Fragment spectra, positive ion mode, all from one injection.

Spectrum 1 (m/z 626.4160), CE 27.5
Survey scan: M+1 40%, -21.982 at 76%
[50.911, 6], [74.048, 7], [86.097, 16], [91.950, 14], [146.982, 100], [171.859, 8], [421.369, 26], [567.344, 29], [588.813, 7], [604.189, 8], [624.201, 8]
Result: C32H62NNaO7P+; most likely C32H62NO7P as [M+Na]+. No structure assigned. Likely class: Glycerophospholipids. Estimated probability 0.93. Eluted at 4.8 min.
Peak formulas, by exact mass: 86.097 C5H12N+; 146.982 C2H5NaO4P+; 567.344 C29H53NaO7P+ (C3H9N lost)

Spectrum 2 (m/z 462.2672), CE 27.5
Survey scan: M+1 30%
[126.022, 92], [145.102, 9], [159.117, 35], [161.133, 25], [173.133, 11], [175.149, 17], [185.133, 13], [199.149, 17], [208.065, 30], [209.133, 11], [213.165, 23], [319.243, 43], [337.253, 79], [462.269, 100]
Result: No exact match. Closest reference: taurohyocholic acid, CC(CCC(=O)NCCS(=O)(=O)O)C1CCC2C3C(O)C(O)C4CC(O)CCC4(C)C3CCC12C ([M+H-2H2O]+ 480.2778), shifted by -18.0106 (-H2O). Ion formula C26H40NO4S+. The formula is firmer than the structure. Eluted at 5.7 min.
Peak formulas, by exact mass: 126.022 C2H8NO3S+; 145.102 C11H13+; 159.117 C12H15+; 161.133 C12H17+; 173.133 C13H17+; 175.149 C13H19+; 185.133 C14H17+; 199.149 C15H19+; 208.065 C7H14NO4S+; 209.133 C16H17+; 213.165 C16H21+; 319.243 C24H31+ (C2H9NO4S lost); 337.253 C24H33O+ (C2H7NO3S lost); 462.269 C26H40NO4S+ (precursor)

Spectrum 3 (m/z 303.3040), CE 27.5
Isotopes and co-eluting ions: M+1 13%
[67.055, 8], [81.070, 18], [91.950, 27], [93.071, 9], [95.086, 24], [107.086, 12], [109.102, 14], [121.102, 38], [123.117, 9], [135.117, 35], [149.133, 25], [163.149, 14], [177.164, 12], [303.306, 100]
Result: Composition C22H39+; not identified further. Estimated probability 1.00. Eluted at 5.9 min.
Peak formulas, by exact mass: 67.055 C5H7+; 81.070 C6H9+; 93.071 C7H9+; 95.086 C7H11+; 107.086 C8H11+ (C14H28 lost); 109.102 C8H13+ (C14H26 lost); 121.102 C9H13+ (C13H26 lost); 123.117 C9H15+ (C13H24 lost); 135.117 C10H15+ (C12H24 lost); 149.133 C11H17+ (C11H22 lost); 163.149 C12H19+ (C10H20 lost); 177.164 C13H21+ (C9H18 lost); 303.306 C22H39+ (precursor)

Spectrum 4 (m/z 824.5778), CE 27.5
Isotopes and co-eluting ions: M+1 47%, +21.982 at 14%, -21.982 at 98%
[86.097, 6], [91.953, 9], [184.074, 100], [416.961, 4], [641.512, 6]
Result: Composition C44H84NNaO9P+; not identified further. Likely class: Glycerophospholipids. Another ion of the same compound would help confirm this. Estimated probability 0.93. Eluted at 6.9 min.
Peak formulas, by exact mass: 86.097 C5H12N+

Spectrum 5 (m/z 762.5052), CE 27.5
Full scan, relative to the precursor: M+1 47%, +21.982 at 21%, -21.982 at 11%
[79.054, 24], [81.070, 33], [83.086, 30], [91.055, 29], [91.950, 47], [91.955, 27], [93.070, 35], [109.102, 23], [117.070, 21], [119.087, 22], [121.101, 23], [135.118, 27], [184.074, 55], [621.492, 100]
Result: Composition C43H73NO8P+; not identified further. Likely class: Glycerophospholipids. Estimated probability 0.97. Eluted at 7.3 min.
Peak formulas, by exact mass: 79.054 C6H7+; 81.070 C6H9+; 83.086 C6H11+; 91.055 C7H7+; 93.070 C7H9+; 109.102 C8H13+; 117.070 C9H9+; 119.087 C9H11+; 121.101 C9H13+; 135.118 C10H15+; 184.074 C5H15NO4P+; 621.492 C41H65O4+ (C2H8NO4P lost)

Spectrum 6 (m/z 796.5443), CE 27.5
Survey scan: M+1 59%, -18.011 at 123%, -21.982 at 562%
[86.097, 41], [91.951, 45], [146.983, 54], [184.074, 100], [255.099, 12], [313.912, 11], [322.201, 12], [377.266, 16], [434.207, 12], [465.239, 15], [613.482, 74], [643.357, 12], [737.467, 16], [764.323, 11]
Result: Composition C42H80NNaO9P+; not identified further. Likely class: Glycerophospholipids. Another ion of the same compound would help confirm this. Estimated probability 0.92. Eluted at 7.3 min.
Peak formulas, by exact mass: 86.097 C5H12N+; 146.983 C2H5NaO4P+; 377.266 C21H38NaO4+; 465.239 C23H39NaO6P+

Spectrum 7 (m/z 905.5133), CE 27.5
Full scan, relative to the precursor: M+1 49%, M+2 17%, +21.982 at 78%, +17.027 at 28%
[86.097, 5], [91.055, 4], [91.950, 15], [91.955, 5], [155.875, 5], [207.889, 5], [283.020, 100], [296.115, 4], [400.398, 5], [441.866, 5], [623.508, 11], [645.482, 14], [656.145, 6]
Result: [M+Na]+ of PI 38:6, C47H79O13P. Estimated probability 0.93. Eluted at 7.5 min.
Peak formulas, by exact mass: 91.055 C7H7+; 283.020 C6H13NaO9P+

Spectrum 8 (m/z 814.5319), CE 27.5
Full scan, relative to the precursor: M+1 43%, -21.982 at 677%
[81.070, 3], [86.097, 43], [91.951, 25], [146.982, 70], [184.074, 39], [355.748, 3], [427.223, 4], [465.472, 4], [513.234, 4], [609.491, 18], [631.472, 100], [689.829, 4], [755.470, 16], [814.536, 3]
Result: C45H78NNaO8P+; most likely C45H78NO8P as [M+Na]+. No structure assigned. Likely class: Glycerophospholipids. Estimated probability 0.96. Eluted at 7.7 min.
Peak formulas, by exact mass: 86.097 C5H12N+; 146.982 C2H5NaO4P+; 755.470 C42H69NaO8P+ (C3H9N lost); 814.536 C45H78NNaO8P+ (precursor)

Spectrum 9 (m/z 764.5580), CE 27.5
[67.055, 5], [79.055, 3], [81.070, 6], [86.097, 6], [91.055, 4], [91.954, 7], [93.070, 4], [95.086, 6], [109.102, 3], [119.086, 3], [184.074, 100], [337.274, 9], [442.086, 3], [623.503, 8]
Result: C44H79NO7P+; most likely C44H78NO7P as [M+H]+. No structure assigned. Likely class: Glycerophospholipids. Estimated probability 0.93. Eluted at 8.1 min.
Peak formulas, by exact mass: 67.055 C5H7+; 81.070 C6H9+; 86.097 C5H12N+; 95.086 C7H11+; 184.074 C5H15NO4P+; 337.274 C21H37O3+

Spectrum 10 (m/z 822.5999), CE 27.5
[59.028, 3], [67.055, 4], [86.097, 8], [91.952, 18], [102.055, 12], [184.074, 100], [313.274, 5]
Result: C47H85NO8P+; most likely C47H84NO8P as [M+H]+. No structure assigned. Likely class: Glycerophospholipids. Estimated probability 0.91. Eluted at 8.3 min.
Peak formulas, by exact mass: 86.097 C5H12N+; 102.055 C4H8NO2+; 184.074 C5H15NO4P+; 313.274 C19H37O3+

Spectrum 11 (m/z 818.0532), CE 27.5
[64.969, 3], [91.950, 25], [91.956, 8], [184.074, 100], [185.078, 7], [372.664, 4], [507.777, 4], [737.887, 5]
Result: Not annotated. Eluted at 8.4 min.

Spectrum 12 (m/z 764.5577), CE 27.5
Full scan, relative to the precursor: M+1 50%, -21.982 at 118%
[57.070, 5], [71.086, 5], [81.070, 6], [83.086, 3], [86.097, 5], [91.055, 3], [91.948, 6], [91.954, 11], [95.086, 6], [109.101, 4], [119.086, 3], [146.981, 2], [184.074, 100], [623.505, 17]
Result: C44H79NO7P+; most likely C44H78NO7P as [M+H]+. No structure assigned. Likely class: Glycerophospholipids. Estimated probability 0.93. Eluted at 8.7 min.
Peak formulas, by exact mass: 57.070 C4H9+; 71.086 C5H11+; 81.070 C6H9+; 86.097 C5H12N+; 95.086 C7H11+; 109.101 C8H13+; 184.074 C5H15NO4P+

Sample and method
Organism: Mus musculus
Instrument: Thermo Q Exactive Orbitrap
Study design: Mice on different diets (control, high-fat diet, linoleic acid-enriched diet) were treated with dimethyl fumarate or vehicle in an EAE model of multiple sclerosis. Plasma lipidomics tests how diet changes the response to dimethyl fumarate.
This injection: medium: control diet; treatment: vehicle; material: blood plasma; diet: ctrl; chromatography: Reversed phase; Thermo Acclaim C30 (150 x 2.1mm,3um)
Dataset: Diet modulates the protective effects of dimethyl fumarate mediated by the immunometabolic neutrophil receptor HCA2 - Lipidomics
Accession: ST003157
